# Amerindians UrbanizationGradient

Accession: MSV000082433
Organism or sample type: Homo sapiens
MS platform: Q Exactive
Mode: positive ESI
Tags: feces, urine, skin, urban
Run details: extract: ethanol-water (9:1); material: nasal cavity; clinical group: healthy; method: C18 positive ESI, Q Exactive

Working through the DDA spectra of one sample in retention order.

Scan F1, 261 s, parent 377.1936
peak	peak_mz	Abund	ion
1	377.1925	100	C19H30NaO6+ (precursor)
2	211.0944	20	C9H16NaO4+ (loss of C10H14O2)
3	189.0889	11	C10H14NaO2+ (loss of C9H16O4)
4	125.0961	9
5	155.1066	9	C9H15O2+
6	127.0755	8	C7H11O2+
7	95.0856	8	C7H11+
8	127.1119	8	C8H15O+
9	107.0856	7	C8H11+
10	123.0805	7
11	133.1012	7
12	121.1012	7
13	167.1068	7	C10H15O2+
14	93.0700	6	C7H9+
15	99.0441	6	C5H7O2+
16	183.1022	6	C10H15O3+ (loss of C9H15NaO3)
17	109.1012	6	C8H13+
18	109.0648	5	C7H9O+
What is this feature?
The ion is C19H30NaO6+. This ion alone may not settle the call.

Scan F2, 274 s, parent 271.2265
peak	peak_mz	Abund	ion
1	85.0650	100	C5H9O+ (loss of C11H22O2)
2	254.2479	85
3	95.0856	66	C7H11+ (loss of C9H20O3)
4	81.0702	53	C6H9+ (loss of C10H22O3)
5	57.0704	50	C4H9+
6	109.1013	48	C8H13+ (loss of C8H18O3)
7	69.0703	34	C5H9+
8	107.0855	30	C8H11+ (loss of C8H20O3)
9	99.0808	28	C6H11O+ (loss of C10H20O2)
10	83.0859	27	C6H11+ (loss of C10H20O3)
11	97.1013	26	C7H13+ (loss of C9H18O3)
12	133.1012	25
13	67.0546	24	C5H7+
14	85.1014	23	C6H13+ (loss of C10H18O3)
15	121.1014	22
16	217.1958	21	C16H25+ (loss of 3 H2O)
17	155.1071	21	C9H15O2+ (loss of C7H16O)
18	109.0648	20	C7H9O+ (loss of C9H22O2)
What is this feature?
The ion is C16H31O3+.

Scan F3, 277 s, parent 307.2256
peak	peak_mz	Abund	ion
1	93.0700	100	C7H9+
2	135.0805	98	C9H11O+ (loss of C10H20O2)
3	147.1169	97	C11H15+ (loss of C8H16O3)
4	153.0911	83	C9H13O2+ (loss of C10H18O)
5	289.1799	82
6	107.0856	79	C8H11+
7	127.1118	71	C8H15O+ (loss of C11H16O2)
8	289.2159	64	C19H29O2+ (loss of H2O)
9	119.0856	51	C9H11+ (loss of C10H20O3)
10	83.0857	49	C6H11+
11	97.0649	48	C6H9O+
12	207.1384	48	C13H19O2+ (loss of C6H12O)
13	189.1277	44	C13H17O+ (loss of C6H14O2)
14	191.1066	43	C12H15O2+ (loss of C7H16O)
15	109.1013	43	C8H13+ (loss of C11H18O3)
16	95.0856	41	C7H11+
17	133.1012	40
18	71.0859	38	C5H11+
Best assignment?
The ion is C19H31O3+.

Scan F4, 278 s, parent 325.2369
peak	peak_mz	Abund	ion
1	289.2160	100	C19H29O2+ (loss of 2 H2O)
2	147.1169	96	C11H15+ (loss of C8H18O4)
3	153.0911	88	C9H13O2+ (loss of C10H20O2)
4	93.0700	86	C7H9+
5	107.0857	76	C8H11+
6	135.0805	75	C9H11O+ (loss of C10H22O3)
7	95.0856	70	C7H11+
8	127.1118	70	C8H15O+ (loss of C11H18O3)
9	307.1897	65
10	81.0701	64	C6H9+
11	207.1380	64	C13H19O2+ (loss of C6H14O2)
12	109.1013	62	C8H13+
13	191.1066	54
14	121.1013	53
15	119.0856	50	C9H11+
16	83.0857	50	C6H11+
17	289.1798	50
18	69.0703	50	C5H9+
Annotation?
Ion C19H33O4+, likely [M+H]+ of C19H32O4; structure open.

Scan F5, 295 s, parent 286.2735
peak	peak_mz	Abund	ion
1	268.2635	100	C17H34NO+ (loss of H2O)
2	95.0857	25	C7H11+ (loss of C10H25NO2)
3	81.0701	24	C6H9+
4	69.0703	17	C5H9+
5	238.2531	16	C16H32N+ (loss of CH4O2)
6	83.0858	15	C6H11+
7	109.1013	15	C8H13+ (loss of C9H23NO2)
8	67.0546	14	C5H7+
9	57.0704	12	C4H9+
10	93.0699	12	C7H9+ (loss of C10H27NO2)
11	121.1013	11
12	71.0859	11	C5H11+
13	250.2526	11	C17H32N+ (loss of 2 H2O)
14	251.2009	10
15	107.0857	10	C8H11+ (loss of C9H25NO2)
16	97.1012	9	C7H13+ (loss of C10H23NO2)
17	56.0500	9	C3H6N+
18	55.0548	8	C4H7+
Which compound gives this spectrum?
Ion C17H36NO2+, likely [M+H]+ of C17H35NO2; structure open.

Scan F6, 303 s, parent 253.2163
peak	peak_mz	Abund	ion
1	95.0856	100	C7H11+ (loss of C9H18O2)
2	81.0701	96	C6H9+ (loss of C10H20O2)
3	71.0859	83	C5H11+ (loss of C11H18O2)
4	217.1954	75	C16H25+ (loss of 2 H2O)
5	69.0703	68	C5H9+ (loss of C11H20O2)
6	57.0704	63	C4H9+ (loss of C12H20O2)
7	109.1013	59	C8H13+ (loss of C8H16O2)
8	83.0857	57	C6H11+ (loss of C10H18O2)
9	97.1012	57	C7H13+ (loss of C9H16O2)
10	235.2057	41	C16H27O+ (loss of H2O)
11	99.0805	38	C6H11O+ (loss of C10H18O)
12	133.1014	37
13	123.1169	36	C9H15+ (loss of C7H14O2)
14	67.0546	35	C5H7+ (loss of C11H22O2)
15	147.1169	35
16	107.0856	32	C8H11+ (loss of C8H18O2)
17	121.1012	31
18	119.0856	31	C9H11+ (loss of C7H18O2)
Which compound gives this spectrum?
Level 3: related to FA 18:1, with -C2H6 (-30.0470 Da). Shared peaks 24, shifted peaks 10. Ion C16H29O2+, neutral C16H28O2. The formula is firmer than the structure.

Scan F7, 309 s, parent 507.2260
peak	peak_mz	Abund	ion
1	238.1228	100	C16H16NO+
2	105.0336	51	C7H5O+
3	117.0699	26	C9H9+
4	256.1333	23	C16H18NO2+
5	224.1074	16	C15H14NO+
6	122.0601	8	C7H8NO+
7	134.0965	7	C9H12N+
8	213.1120	5	C11H17O4+
9	125.0960	5
10	95.0856	5	C7H11+
11	227.1279	5	C12H19O4+
12	83.0857	4	C6H11+
13	81.0701	4	C6H9+
14	91.0543	4	C7H7+
15	99.0806	4	C6H11O+
16	239.1264	4
17	442.1539	4
Annotation?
Ion C32H31N2O4+, likely [M+H]+ of C32H30N2O4; structure open. Likely class: Carboxylic acids and derivatives.
Chance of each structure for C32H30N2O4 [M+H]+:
Asperphenamate, O=C(NC(COC(=O)C(Cc1ccccc1)NC(=O)c1ccccc1)Cc1ccccc1)c1ccccc1, p=0.16
something else, p=0.84

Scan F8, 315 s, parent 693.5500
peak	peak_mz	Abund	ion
1	552.5353	100	C35H70NO3+ (loss of C2H8NO4P)
2	326.3053	19	C20H40NO2+
3	553.5386	15
4	95.0856	15	C7H11+
5	81.0701	12	C6H9+
6	308.2942	9	C20H38NO+
7	67.0546	9	C5H7+
8	184.0733	8	C5H15NO4P+
9	534.5244	8	C35H68NO2+ (loss of C2H10NO5P)
10	83.0857	7	C6H11+
11	109.1013	7	C8H13+
12	97.1013	7	C7H13+
13	60.0449	7	C2H6NO+
14	69.0703	7	C5H9+
15	266.2842	7	C18H36N+
16	84.0446	5	C4H6NO+
17	107.0856	5	C8H11+
18	340.3211	5	C21H42NO2+
What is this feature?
The ion is C37H78N2O7P+. Likely class: Organic phosphoric acids and derivatives.

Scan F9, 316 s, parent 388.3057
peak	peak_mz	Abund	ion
1	106.0500	100	C3H8NO3+
2	60.0449	49	C2H6NO+
3	95.0856	15	C7H11+
4	81.0701	15	C6H9+
5	88.0395	13	C3H6NO2+
6	109.1012	10	C8H13+
7	353.2681	9	C21H37O4+ (loss of H2O + NH3)
8	121.1013	9
9	83.0857	8	C6H11+
10	135.1168	7	C10H15+
11	67.0547	7	C5H7+
12	57.0705	7	C4H9+
13	69.0703	7	C5H9+
14	123.1170	7	C9H15+
15	107.0855	7	C8H11+
16	97.1014	7	C7H13+
17	93.0700	6	C7H9+
18	71.0859	6	C5H11+
Best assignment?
Ion formula probably C21H42NO5+.

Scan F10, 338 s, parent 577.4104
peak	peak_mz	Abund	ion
1	397.3469	100	C28H45O+ (loss of C6H12O6)
2	81.0701	13	C6H9+
3	398.3503	12
4	415.3574	6	C28H47O2+ (loss of C6H10O5)
5	95.0856	4	C7H11+
What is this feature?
Ion C34H57O7+, likely [M+H]+ of C34H56O7; structure open.
Chance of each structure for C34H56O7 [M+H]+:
CC(C)C(C)CCC(C)C1CCC2C3C(=O)C=C4CC(OC5OC(CO)C(O)C(O)C5O)CCC4(C)C3CCC12C (in silico), p=0.11
CC(C)C(C)CCC(C)C1CCC2C3CC=C4CC(OC5OC(CO)C(O)C(O)C5O)CCC4(C)C3C(=O)CC12C, p=0.04
something else, p=0.85

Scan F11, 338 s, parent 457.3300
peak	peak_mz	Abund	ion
1	457.3300	100	C29H45O4+ (precursor)
2	95.0856	38	C7H11+
3	411.3255	34	C28H43O2+ (loss of CH2O2)
4	81.0701	27	C6H9+
5	109.1013	25	C8H13+
6	121.1013	19
7	107.0856	17	C8H11+
8	339.2686	17	C24H35O+ (loss of C5H10O3)
9	123.1169	16	C9H15+
10	69.0703	16	C5H9+
11	83.0857	15	C6H11+
12	135.1168	15	C10H15+
13	97.1013	15	C7H13+
14	93.0700	14	C7H9+
15	57.0704	14	C4H9+
16	340.2761	14	C24H36O+•
17	439.3134	13
18	71.0858	11	C5H11+
Best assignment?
Ion C29H45O4+; neutral C29H44O4, RDBE 8; structure open.

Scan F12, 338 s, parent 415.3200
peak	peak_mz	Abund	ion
1	155.1069	100	C9H15O2+
2	127.1118	94	C8H15O+
3	83.0857	72	C6H11+
4	95.0856	70	C7H11+
5	99.0442	53	C5H7O2+
6	81.0701	50	C6H9+
7	415.3213	50	C27H43O3+ (precursor)
8	119.0857	47	C9H11+
9	397.3096	47	C27H41O2+ (loss of H2O)
10	109.1013	45	C8H13+
11	69.0703	39	C5H9+
12	85.0286	37	C4H5O2+
13	379.3226	37
14	97.1013	36	C7H13+
15	121.1012	30
16	107.0856	29	C8H11+
17	123.1170	26	C9H15+
18	93.0700	26	C7H9+
Identity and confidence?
Ion formula probably C27H43O3+.

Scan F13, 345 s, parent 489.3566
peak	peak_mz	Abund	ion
1	471.3469	100	C30H47O4+ (loss of H2O)
2	411.3257	29	C28H43O2+ (loss of C2H6O3)
3	489.3524	27	C30H49O5+ (precursor)
4	95.0856	24	C7H11+
5	201.1483	21	C11H21O3+
6	81.0701	20	C6H9+
7	109.1014	19	C8H13+
8	57.0704	16	C4H9+
9	339.2677	13	C24H35O+ (loss of C6H14O4)
10	83.0857	13	C6H11+
11	93.0699	11	C7H9+
12	453.3440	11
13	383.3323	11	C27H43O+ (loss of C3H6O4)
14	127.1120	11	C8H15O+
15	69.0703	10	C5H9+
16	121.1013	10
17	472.3477	10
18	107.0857	9	C8H11+
Which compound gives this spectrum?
Ion formula probably C30H49O5+.

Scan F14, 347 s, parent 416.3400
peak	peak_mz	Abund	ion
1	125.0598	100	C7H9O2+
2	143.0704	69	C7H11O3+
3	97.0649	59	C6H9O+
4	69.0703	44	C5H9+
5	95.0856	34	C7H11+
6	81.0701	31	C6H9+
7	57.0704	28	C4H9+
8	71.0859	27	C5H11+
9	109.1013	23	C8H13+
10	83.0858	20	C6H11+
11	137.1326	18	C10H17+
12	399.3264	18
13	85.1013	17	C6H13+
14	239.2374	15	C16H31O+ (loss of C7H15NO4)
15	97.1013	15	C7H13+
16	123.1169	14	C9H15+
17	119.0856	13	C9H11+
18	121.1012	12
Annotation?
Ion C23H46NO5+, likely [M+NH4]+ of C23H42O5; structure open.

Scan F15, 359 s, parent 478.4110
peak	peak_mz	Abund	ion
1	171.1381	100	C10H19O2+
2	199.1693	65	C12H23O2+
3	311.2941	21
4	95.0856	7	C7H11+
5	81.0701	7	C6H9+
6	109.1014	7	C8H13+
7	57.0704	6	C4H9+
8	71.0860	4	C5H11+
9	415.3575	4
10	121.1013	4
What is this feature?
Ion C26H56NO6+, likely [M+NH4]+ of C26H52O6; structure open.
Chance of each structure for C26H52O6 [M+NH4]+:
2-[2-[2-(2-octoxyethoxy)ethoxy]ethoxy]ethyl decanoate, CCCCCCCCCC(=O)OCCOCCOCCOCCOCCCCCCCC, p=0.08
2-[2-[2-(2-hydroxyethoxy)ethoxy]ethoxy]ethyl octadecanoate, CCCCCCCCCCCCCCCCCC(=O)OCCOCCOCCOCCO, p=0.06
2-[2-[2-(2-decoxyethoxy)ethoxy]ethoxy]ethyl octanoate, CCCCCCCCCCOCCOCCOCCOCCOC(=O)CCCCCCC, p=0.04
something else, p=0.82

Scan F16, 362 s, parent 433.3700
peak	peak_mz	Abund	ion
1	415.3572	100	C28H47O2+ (loss of H2O)
2	121.0648	38	C8H9O+
3	95.0856	22	C7H11+
4	71.0859	22	C5H11+
5	397.3459	21	C28H45O+ (loss of 2 H2O)
6	57.0704	20	C4H9+
7	161.0964	19	C11H13O+
8	109.1013	15	C8H13+
9	69.0704	15	C5H9+
10	81.0702	14	C6H9+
11	355.3356	14	C26H43+ (loss of C2H6O3)
12	85.1013	14	C6H13+
13	83.0857	14	C6H11+
14	185.0444	13
15	119.0857	13	C9H11+
16	97.1014	13	C7H13+
17	121.1012	12
18	173.1327	12	C13H17+
What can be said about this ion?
Ion formula probably C28H49O3+. This ion alone may not settle the call.

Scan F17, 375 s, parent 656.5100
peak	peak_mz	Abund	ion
1	95.0493	100	C6H7O+
2	95.0856	91	C7H11+
3	81.0702	85	C6H9+
4	99.0443	60	C5H7O2+
5	183.1020	55	C10H15O3+
6	93.0699	52	C7H9+
7	109.1013	50	C8H13+
8	153.0909	48	C9H13O2+
9	165.0914	45	C10H13O2+
10	167.1069	42	C10H15O2+
11	71.0859	40	C5H11+
12	109.0648	40	C7H9O+
13	97.0650	40	C6H9O+
14	87.0441	40	C4H7O2+
15	121.1015	40
16	125.0599	39	C7H9O2+
17	149.0963	39	C10H13O+
18	107.0857	37	C8H11+
What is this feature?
Ion C37H70NO8+, likely [M+NH4]+ of C37H66O8; structure open. Likely class: Fatty Acyls.

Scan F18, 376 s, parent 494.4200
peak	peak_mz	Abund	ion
1	81.0701	100	C6H9+
2	177.1276	53	C12H17O+
3	95.0857	43	C7H11+
4	195.1385	43	C12H19O2+
5	99.0440	34	C5H7O2+
6	93.0700	30	C7H9+
7	159.1166	29	C12H15+
8	135.1166	27	C10H15+
9	85.0652	26	C5H9O+
10	149.1323	24	C11H17+
11	133.1014	24
12	107.0854	21	C8H11+
13	193.1227	20	C12H17O2+
14	447.3470	20
15	119.0858	20	C9H11+
16	145.1015	17	C11H13+
17	111.0806	17	C7H11O+
18	69.0704	17	C5H9+
Which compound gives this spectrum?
Ion C30H56NO4+, likely [M+NH4]+ of C30H52O4; structure open.

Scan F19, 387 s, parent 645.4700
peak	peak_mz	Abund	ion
1	645.4696	100	C37H66NaO7+ (precursor)
2	389.2311	19	C21H34NaO5+
3	361.1990	17	C19H30NaO5+
4	81.0701	11	C6H9+
5	411.3637	10	C29H47O+
6	95.0856	10	C7H11+
7	333.1674	9	C17H26NaO5+
8	109.1013	8	C8H13+
9	111.0806	6	C7H11O+
10	71.0859	6	C5H11+
11	83.0859	6	C6H11+
12	333.2026	4	C18H30NaO4+
13	93.0701	4	C7H9+
14	135.1167	4	C10H15+
15	59.0496	4	C3H7O+
16	109.0648	4	C7H9O+
17	447.3472	3
18	97.1013	3	C7H13+
What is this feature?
Ion C37H66NaO7+, likely [M+Na]+ of C37H66O7; structure open.

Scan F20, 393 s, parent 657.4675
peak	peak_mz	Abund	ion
1	401.2303	100	C22H34NaO5+
2	657.4706	24	C38H66NaO7+ (precursor)
3	412.3665	15
4	411.3621	11
5	402.2334	9
6	81.0702	8	C6H9+
7	95.0857	6	C7H11+
8	109.1011	6	C8H13+
9	291.1589	5	C17H23O4+
10	97.1013	4	C7H13+
11	227.1285	4	C12H19O4+
Best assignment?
Ion C38H66NaO7+, likely [M+Na]+ of C38H66O7; structure open.

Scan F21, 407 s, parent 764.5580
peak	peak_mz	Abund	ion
1	184.0736	100	C5H15NO4P+
2	95.0857	63	C7H11+
3	81.0702	56	C6H9+
4	109.1015	41	C8H13+
5	121.1011	40
6	153.0915	39	C9H13O2+
7	107.0855	36	C8H11+
8	151.1116	34	C10H15O+
9	99.0441	33	C5H7O2+
10	93.0700	31	C7H9+
11	119.0857	31	C9H11+
12	123.1168	30	C9H15+
13	133.1012	27
14	159.1168	26	C12H15+
15	165.0908	26	C10H13O2+
16	109.0647	17	C7H9O+
17	209.1167	17	C12H17O3+
18	185.0767	16
Which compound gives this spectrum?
[M+H]+ of PC O-36:6, C44H78NO7P (rule-based lipid annotation).

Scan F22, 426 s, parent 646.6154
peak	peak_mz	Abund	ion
1	264.2688	100	C18H34N+
2	262.2530	42	C18H32N+
3	282.2793	12	C18H36NO+
4	252.2692	8	C17H34N+
5	265.2725	6
6	280.2642	5	C18H34NO+
7	82.0655	4	C5H8N+
8	628.6079	4
9	81.0702	4	C6H9+
10	95.0858	4	C7H11+
What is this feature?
Level 3: Cer 42:3;O2 | C42H79NO3 | [M+H]+.

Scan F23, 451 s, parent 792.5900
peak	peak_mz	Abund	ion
1	309.2788	100	C20H37O2+
2	184.0735	66	C5H15NO4P+
3	792.5972	59	C46H83NO7P+ (precursor)
4	81.0701	42	C6H9+
5	95.0857	34	C7H11+
6	57.0705	21	C4H9+
7	89.0598	21
8	85.1013	21	C6H13+
9	185.0768	20
10	71.0861	13	C5H11+
11	83.0857	13	C6H11+
12	69.0703	13	C5H9+
13	93.0700	11	C7H9+
14	135.1166	11	C10H15+
15	59.0499	11	C3H7O+
16	186.0784	10
17	67.0547	9	C5H7+
18	103.0756	8	C5H11O2+
Best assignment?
Level 3: PC O-38:6 | C46H82NO7P | [M+H]+.

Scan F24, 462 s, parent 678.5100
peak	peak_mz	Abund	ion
1	537.4886	100	C34H65O4+ (loss of C2H8NO4P)
2	184.0735	57	C5H15NO4P+
3	95.0857	46	C7H11+
4	57.0704	43	C4H9+
5	81.0701	36	C6H9+
6	71.0859	36	C5H11+
7	538.5185	31	C34H68NO3+ (loss of C2H5O5P)
8	109.1013	28	C8H13+
9	85.1014	26	C6H13+
10	83.0858	26	C6H11+
11	69.0703	25	C5H9+
12	264.2685	25	C18H34N+
13	306.2790	22	C20H36NO+
14	97.1013	20	C7H13+
15	67.0547	18	C5H7+
16	123.1169	15	C9H15+
17	536.5037	10	C34H66NO3+ (loss of C2H7O5P)
18	111.1170	9	C8H15+
Best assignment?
The ion is C36H73NO8P+.

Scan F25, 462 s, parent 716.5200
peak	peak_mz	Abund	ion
1	575.5042	100	C37H67O4+ (loss of C2H8NO4P)
2	184.0736	92	C5H15NO4P+
3	95.0857	50	C7H11+
4	81.0702	47	C6H9+
5	67.0547	30	C5H7+
6	57.0704	24	C4H9+
7	109.1013	23	C8H13+
8	83.0858	23	C6H11+
9	71.0859	22	C5H11+
10	69.0703	21	C5H9+
11	339.2897	17	C21H39O3+
12	97.1013	16	C7H13+
13	576.5070	15
14	123.1169	14	C9H15+
15	85.1014	13	C6H13+
16	121.1013	12
17	93.0701	10	C7H9+
18	86.0966	10	C5H12N+
Identity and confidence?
The ion is C39H75NO8P+. Likely class: Glycerophospholipids.

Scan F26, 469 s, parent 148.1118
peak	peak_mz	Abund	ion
1	105.0700	100	C8H9+ (loss of C2H5N)
2	123.9645	33
3	148.1122	16	C10H14N+ (precursor)
4	64.9277	7
5	124.9683	4
Identity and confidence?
The ion is C10H14N+.
